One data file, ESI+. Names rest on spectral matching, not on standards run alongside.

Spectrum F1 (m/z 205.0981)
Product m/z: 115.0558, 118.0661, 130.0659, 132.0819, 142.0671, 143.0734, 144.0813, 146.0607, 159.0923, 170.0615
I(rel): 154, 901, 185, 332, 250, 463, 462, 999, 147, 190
ion: C9H7+ (loss of C2H6N2O2), C8H8N+ (*c1c[nH]c2ccccc12), C9H8N+ indolylmethyl (quinolinium), C9H10N+ (*Cc1c[nH]c2ccccc12), C10H8N+ (loss of CH5NO2), C10H9N+•, C10H10N+ (loss of CH3NO2), C9H8NO+ (loss of C2H5NO), C10H11N2+ tryptophan immonium, C11H8NO+ (loss of H2O + NH3)
ID: Level 2: Tryptophan | C11H12N2O2 | [M+H]+ | NC(Cc1c[nH]c2ccccc12)C(=O)O. Compound class: Organoheterocyclic compounds / Indoles and derivatives. Retention 0.9 min.

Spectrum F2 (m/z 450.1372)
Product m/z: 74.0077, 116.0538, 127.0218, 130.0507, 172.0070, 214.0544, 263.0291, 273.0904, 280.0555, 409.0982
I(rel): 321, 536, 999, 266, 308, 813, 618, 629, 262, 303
ion: -, C5H10NS+, C6H7OS+, C5H8NO3+, C6H6NO3S+, C9H12NO3S+, C9H13NO4S2+•, -, -, C14H23N3O7S2+•
ID: C17H28N3O7S2+; most likely C17H27N3O7S2 as [M+H]+. No structure assigned. Likely class: Carboxylic acids and derivatives. Retention 1.9 min.
Structure candidates for C17H27N3O7S2 [M+H]+, most likely first: C=CCSCC(NC(=O)CCC(N)C(=O)O)C(=O)NC(C[S+]([O-])CC=C)C(=O)O (in silico) (13%) | none of these (87%)

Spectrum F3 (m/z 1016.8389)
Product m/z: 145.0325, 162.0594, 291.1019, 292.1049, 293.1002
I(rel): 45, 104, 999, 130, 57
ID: Unknown. Retention 1.1 min.

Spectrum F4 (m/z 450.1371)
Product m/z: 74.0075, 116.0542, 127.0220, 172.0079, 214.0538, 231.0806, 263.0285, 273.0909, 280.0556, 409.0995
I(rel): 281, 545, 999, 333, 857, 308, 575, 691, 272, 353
ion: C2H4NS+, C5H10NS+, C6H7OS+, C6H6NO3S+, C9H12NO3S+, -, C6H15O7S2+, C11H17N2O4S+, -, C14H23N3O7S2+•
ID: C17H28N3O7S2+; most likely C17H27N3O7S2 as [M+H]+. No structure assigned. Likely class: Carboxylic acids and derivatives. Retention 1.9 min.
Structure candidates for C17H27N3O7S2 [M+H]+, most likely first: C=CCSCC(NC(=O)CCC(N)C(=O)O)C(=O)NC(C[S+]([O-])CC=C)C(=O)O (in silico) (13%) | none of these (87%)

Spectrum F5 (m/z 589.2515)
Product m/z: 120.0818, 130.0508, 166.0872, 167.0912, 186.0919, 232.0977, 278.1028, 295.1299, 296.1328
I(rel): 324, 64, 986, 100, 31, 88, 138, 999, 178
ion: C8H10N+, C5H8NO3+, C9H12NO2+, -, -, C13H14NO3+, -, C14H19N2O5+, -
ID: Composition C28H37N4O10+; not identified further. Likely class: Carboxylic acids and derivatives. Retention 1.5 min.

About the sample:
Source given for the study: food metagenome
Instrument: maXis
Method: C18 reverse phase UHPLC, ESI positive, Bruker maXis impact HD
Extract: ethanol-water (19:1)
Material: Garlic_raw
Food category: food_source_plant
Setting: solid material, frozen
Study: GFOP - Food - Beverage - Data set 1
Keywords: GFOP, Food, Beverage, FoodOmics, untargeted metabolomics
